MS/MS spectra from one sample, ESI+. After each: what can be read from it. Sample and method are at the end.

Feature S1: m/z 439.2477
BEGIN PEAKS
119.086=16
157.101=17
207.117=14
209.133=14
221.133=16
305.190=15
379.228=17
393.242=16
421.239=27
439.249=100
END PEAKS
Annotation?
The ion is C27H35O5+. Collision energy 27.5.
Annotated peaks: 439.249 = precursor; 421.239 = C27H33O4+; 393.242 = C26H33O3+; 379.228 = C25H31O3+; 221.133 = C17H17+; 209.133 = C16H17+; 207.117 = C16H15+; 157.101 = C12H13+; 119.086 = C9H11+

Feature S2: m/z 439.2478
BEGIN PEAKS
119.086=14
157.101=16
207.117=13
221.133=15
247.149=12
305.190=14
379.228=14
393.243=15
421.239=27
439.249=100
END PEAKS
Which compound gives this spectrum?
The ion is C27H35O5+. Collision energy 27.5.
Annotated peaks: 439.249 = precursor; 421.239 = C27H33O4+; 393.243 = C26H33O3+; 379.228 = C25H31O3+; 305.190 = C22H25O+; 247.149 = C19H19+; 221.133 = C17H17+; 207.117 = C16H15+; 157.101 = C12H13+; 119.086 = C9H11+

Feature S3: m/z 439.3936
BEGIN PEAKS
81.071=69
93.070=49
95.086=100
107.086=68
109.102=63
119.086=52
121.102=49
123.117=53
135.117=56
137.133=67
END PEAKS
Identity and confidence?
Level 4: C31H51O+. Collision energy 27.5.
Annotated peaks: 137.133 = C10H17+; 135.117 = C10H15+; 123.117 = C9H15+; 121.102 = C9H13+; 119.086 = C9H11+; 109.102 = C8H13+; 107.086 = C8H11+; 95.086 = C7H11+; 93.070 = C7H9+; 81.071 = C6H9+

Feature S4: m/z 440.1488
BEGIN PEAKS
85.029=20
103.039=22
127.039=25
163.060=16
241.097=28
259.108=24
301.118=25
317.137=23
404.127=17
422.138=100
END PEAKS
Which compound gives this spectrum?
Ion C19H26N3O7S+, likely [M+H]+ of C19H25N3O7S; structure open. Collision energy 27.5.
Annotated peaks: 422.138 = C19H24N3O6S+; 317.137 = C16H19N3O4+•; 301.118 = C16H17N2O4+; 259.108 = C14H15N2O3+; 241.097 = C14H13N2O2+; 163.060 = C6H11O5+; 127.039 = C6H7O3+; 103.039 = C4H7O3+; 85.029 = C4H5O2+

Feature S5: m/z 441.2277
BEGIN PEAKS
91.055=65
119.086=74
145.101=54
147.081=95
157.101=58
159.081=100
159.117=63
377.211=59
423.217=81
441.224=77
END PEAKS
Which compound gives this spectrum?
Unassigned. Collision energy 27.5.

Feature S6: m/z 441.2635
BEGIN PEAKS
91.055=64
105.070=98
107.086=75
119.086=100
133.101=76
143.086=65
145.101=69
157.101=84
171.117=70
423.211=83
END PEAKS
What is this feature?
The ion is C27H37O5+. Collision energy 27.5.
Annotated peaks: 171.117 = C13H15+; 157.101 = C12H13+; 145.101 = C11H13+; 143.086 = C11H11+; 133.101 = C10H13+; 119.086 = C9H11+; 107.086 = C8H11+; 105.070 = C8H9+; 91.055 = C7H7+

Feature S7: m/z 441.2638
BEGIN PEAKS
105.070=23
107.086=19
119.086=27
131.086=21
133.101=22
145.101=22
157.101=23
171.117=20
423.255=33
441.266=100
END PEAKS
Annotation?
The ion is C27H37O5+. Collision energy 27.5.
Annotated peaks: 441.266 = precursor; 423.255 = C27H35O4+; 171.117 = C13H15+; 157.101 = C12H13+; 145.101 = C11H13+; 133.101 = C10H13+; 131.086 = C10H11+; 119.086 = C9H11+; 107.086 = C8H11+; 105.070 = C8H9+

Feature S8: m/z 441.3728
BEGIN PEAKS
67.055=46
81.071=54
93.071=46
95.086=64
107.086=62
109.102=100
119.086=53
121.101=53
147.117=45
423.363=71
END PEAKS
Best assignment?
Ion C30H49O2+, likely [M+H]+ of C30H48O2; structure open. Collision energy 27.5.
Annotated peaks: 423.363 = C30H47O+; 147.117 = C11H15+; 121.101 = C9H13+; 119.086 = C9H11+; 109.102 = C8H13+; 107.086 = C8H11+; 95.086 = C7H11+; 93.071 = C7H9+; 81.071 = C6H9+; 67.055 = C5H7+
Chance of each structure: Soyaspongenol C, CC1(C)C=CC2(C)CCC3(C)C(=CCC4C5(C)CCC(O)C(C)(CO)C5CCC43C)C2C1 as [M+H]+: 0.28; soyasapogenol B, CC1(C)CC(O)C2(C)CCC3(C)C(=CCC4C5(C)CCC(O)C(C)(CO)C5CCC43C)C2C1 as [M+H-H2O]+: 0.08; CC1C(=O)CCC2C1(C)CCC1C2(C)CCC2(C)C3CC(C)(CO)CCC3(CO)CCC12C as [M+H-H2O]+: 0.03; none of these: 0.61

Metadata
Species named by the depositors: Melia azedarach
Instrument: Q Exactive
Dataset: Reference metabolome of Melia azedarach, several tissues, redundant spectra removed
